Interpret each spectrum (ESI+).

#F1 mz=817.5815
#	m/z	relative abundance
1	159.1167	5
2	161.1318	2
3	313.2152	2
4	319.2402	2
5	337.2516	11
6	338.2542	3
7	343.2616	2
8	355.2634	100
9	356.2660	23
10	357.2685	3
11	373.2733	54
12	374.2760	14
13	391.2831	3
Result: Ion formula C48H81O10+; adduct and structure open. Class: Steroids and steroid derivatives. RT 373 s.
Ranked candidates for C24H40O5 [2M+H]+: cholic acid, CC(CCC(=O)O)C1CCC2C3C(O)CC4CC(O)CCC4(C)C3CC(O)C12C (0.30); none of these (0.70)
Assigned peaks: 159.1167: C12H15+; 337.2516: C24H33O+; 355.2634: C24H35O2+; 373.2733: C24H37O3+

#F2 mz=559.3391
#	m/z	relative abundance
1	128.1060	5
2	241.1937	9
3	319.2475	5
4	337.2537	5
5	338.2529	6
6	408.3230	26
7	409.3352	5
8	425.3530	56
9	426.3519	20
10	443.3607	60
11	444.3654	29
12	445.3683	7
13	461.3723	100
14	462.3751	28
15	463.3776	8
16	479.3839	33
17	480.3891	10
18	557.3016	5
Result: Ion C28H51N2O7S+, likely [M+H]+ of C28H50N2O7S; structure open. Class: Steroids and steroid derivatives. RT 320 s.
Ranked candidates for C28H50N2O7S [M+H]+: CC(CCC(=O)NCCCCN)C1CCC2C3C(O)CC4CC(OS(=O)(=O)O)CCC4(C)C3CC(O)C12C (in silico) (0.17); CC(CCC(=O)NCCCCN)C1CCC2C3C(O)CC4CC(O)CCC4(C)C3CC(OS(=O)(=O)O)C12C (in silico) (0.04); CC(CCC(=O)NCCCCN)C1CCC2C3C(OS(=O)(=O)O)CC4CC(O)CCC4(C)C3CC(O)C12C (in silico) (0.03); none of these (0.76)
Assigned peaks: 128.1060: C7H14NO+; 241.1937: C18H25+; 319.2475: C17H35O5+; 337.2537: C21H37OS+; 338.2529: C16H36NO6+; 408.3230: C25H44O4+•; 425.3530: C25H49N2OS+; 461.3723: C28H49N2O3+ loss of H2O4S; 479.3839: C28H51N2O4+ loss of SO3

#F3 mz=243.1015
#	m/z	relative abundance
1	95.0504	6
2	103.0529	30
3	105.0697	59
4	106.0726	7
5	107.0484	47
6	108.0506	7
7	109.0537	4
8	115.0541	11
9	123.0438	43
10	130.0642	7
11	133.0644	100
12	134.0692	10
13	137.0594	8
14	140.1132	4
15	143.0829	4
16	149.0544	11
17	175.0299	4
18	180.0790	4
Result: [M+H]+ of C15H14O3. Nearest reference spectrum Equol, c12ccc(O)cc1OCC(c1ccc(O)cc1)C2; the fit is partial, so an isomer is as likely. (Isoflavonoids). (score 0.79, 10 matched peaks). RT 337 s.
Assigned peaks: 103.0529: C8H7+; 105.0697: C8H9+; 107.0484: C7H7O+; 115.0541: C9H7+; 123.0438: C7H7O2+; 133.0644: C9H9O+

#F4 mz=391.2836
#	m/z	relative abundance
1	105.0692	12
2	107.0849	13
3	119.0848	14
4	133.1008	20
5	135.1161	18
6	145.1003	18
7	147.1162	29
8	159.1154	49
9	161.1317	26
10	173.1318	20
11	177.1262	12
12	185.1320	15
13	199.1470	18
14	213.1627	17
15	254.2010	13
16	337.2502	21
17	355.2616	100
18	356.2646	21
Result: Ion C24H39O4+, likely [M+H]+ of C24H38O4; structure open. Class: Steroids and steroid derivatives. RT 374 s.
Ranked candidates: CC(CCC(=O)O)C1CCC2C3CC(=O)C4CC(O)CCC4(C)C3CCC12C as [M+H]+ (0.16); 3beta,7beta-Dihydroxychol-5-en-24-oic Acid, CC(CCC(=O)O)C1CCC2C3C(O)C=C4CC(O)CCC4(C)C3CCC12C as [M+H]+ (0.06); Muricholic acid, CC(CCC(=O)O)C1CCC2C3C(O)C(O)C4CC(O)CCC4(C)C3CCC12C as [M+H-H2O]+ (0.04); 12alpha-hydroxy-3-oxo-5beta-cholan-24-oate, CC(CCC(=O)O)C1CCC2C3CCC4CC(=O)CCC4(C)C3CC(O)C12C as [M+H]+ (0.04); none of these (0.70)
Assigned peaks: 105.0692: C8H9+; 107.0849: C8H11+; 119.0848: C9H11+; 133.1008: C10H13+; 135.1161: C10H15+; 145.1003: C11H13+; 147.1162: C11H15+; 159.1154: C12H15+; 161.1317: C12H17+; 173.1318: C13H17+; 177.1262: C12H17O+; 185.1320: C14H17+; 199.1470: C15H19+; 213.1627: C16H21+; 254.2010: C19H26+•; 337.2502: C24H33O+ loss of 3 H2O; 355.2616: C24H35O2+ loss of 2 H2O

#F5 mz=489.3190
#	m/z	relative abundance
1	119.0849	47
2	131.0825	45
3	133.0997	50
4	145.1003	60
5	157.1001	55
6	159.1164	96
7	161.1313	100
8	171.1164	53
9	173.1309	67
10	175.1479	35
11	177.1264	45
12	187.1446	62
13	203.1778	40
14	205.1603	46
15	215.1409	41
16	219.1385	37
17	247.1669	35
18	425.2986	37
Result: Ion C29H45O6+, likely [M+H]+ of C29H44O6; structure open. RT 343 s.
Ranked candidates for C29H44O6 [M+H]+: CC1(C)CCC2(C(=O)O)CCC3=C(CCC4C3(C)CCC3C4(C)CC(O)C(O)C3(C)C(=O)O)C2C1 (0.27); none of these (0.73)
Assigned peaks: 119.0849: C9H11+; 133.0997: C10H13+; 145.1003: C11H13+; 157.1001: C12H13+; 159.1164: C12H15+; 161.1313: C12H17+; 171.1164: C13H15+; 173.1309: C13H17+; 175.1479: C13H19+; 177.1264: C12H17O+; 203.1778: C15H23+; 247.1669: C16H23O2+

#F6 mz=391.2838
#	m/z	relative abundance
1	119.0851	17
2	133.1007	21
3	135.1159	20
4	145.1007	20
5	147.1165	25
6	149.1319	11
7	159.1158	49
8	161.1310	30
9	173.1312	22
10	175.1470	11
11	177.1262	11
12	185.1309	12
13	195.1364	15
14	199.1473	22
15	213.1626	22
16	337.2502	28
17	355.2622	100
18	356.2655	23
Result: Ion C24H39O4+, likely [M+H]+ of C24H38O4; structure open. Class: Steroids and steroid derivatives. RT 372 s.
Ranked candidates: CC(CCC(=O)O)C1CCC2C3CC(=O)C4CC(O)CCC4(C)C3CCC12C as [M+H]+ (0.16); 3beta,7beta-Dihydroxychol-5-en-24-oic Acid, CC(CCC(=O)O)C1CCC2C3C(O)C=C4CC(O)CCC4(C)C3CCC12C as [M+H]+ (0.06); Muricholic acid, CC(CCC(=O)O)C1CCC2C3C(O)C(O)C4CC(O)CCC4(C)C3CCC12C as [M+H-H2O]+ (0.04); 12alpha-hydroxy-3-oxo-5beta-cholan-24-oate, CC(CCC(=O)O)C1CCC2C3CCC4CC(=O)CCC4(C)C3CC(O)C12C as [M+H]+ (0.04); none of these (0.70)
Assigned peaks: 119.0851: C9H11+; 133.1007: C10H13+; 135.1159: C10H15+; 145.1007: C11H13+; 147.1165: C11H15+; 149.1319: C11H17+; 159.1158: C12H15+; 161.1310: C12H17+; 173.1312: C13H17+; 175.1470: C13H19+; 177.1262: C12H17O+; 185.1309: C14H17+; 195.1364: C12H19O2+; 199.1473: C15H19+; 213.1626: C16H21+; 337.2502: C24H33O+ loss of 3 H2O; 355.2622: C24H35O2+ loss of 2 H2O

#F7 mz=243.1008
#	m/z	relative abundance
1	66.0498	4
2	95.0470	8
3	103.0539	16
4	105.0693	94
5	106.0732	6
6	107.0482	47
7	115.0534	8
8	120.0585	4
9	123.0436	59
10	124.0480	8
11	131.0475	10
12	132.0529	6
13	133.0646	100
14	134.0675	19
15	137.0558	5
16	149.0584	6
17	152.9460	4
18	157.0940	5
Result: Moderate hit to Equol, Oc1ccc(C2COc3cc(O)ccc3C2)cc1; C15H14O3 as [M+H]+. The formula is firmer than the structure. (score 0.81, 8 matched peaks). RT 338 s.
Assigned peaks: 103.0539: C8H7+; 105.0693: C8H9+; 107.0482: C7H7O+; 123.0436: C7H7O2+; 133.0646: C9H9O+; 149.0584: C9H9O2+ loss of C6H6O

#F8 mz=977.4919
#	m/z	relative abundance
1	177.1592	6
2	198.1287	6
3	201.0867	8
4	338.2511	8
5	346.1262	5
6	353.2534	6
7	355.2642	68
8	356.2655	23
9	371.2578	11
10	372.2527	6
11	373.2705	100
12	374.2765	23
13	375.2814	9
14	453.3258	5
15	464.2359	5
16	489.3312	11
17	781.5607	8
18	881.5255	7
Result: Ion formula C48H81O16S2+; adduct and structure open. RT 362 s.
Assigned peaks: 353.2534: C17H37O7+; 355.2642: C21H39O2S+; 373.2705: C24H37O3+; 781.5607: C45H81O8S+

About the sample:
Organism or sample type: Mus musculus
MS platform: maXis
Preparation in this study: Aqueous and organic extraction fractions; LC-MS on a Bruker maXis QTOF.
Material: stool
Extract: aqueous
Study: Mouse dataset
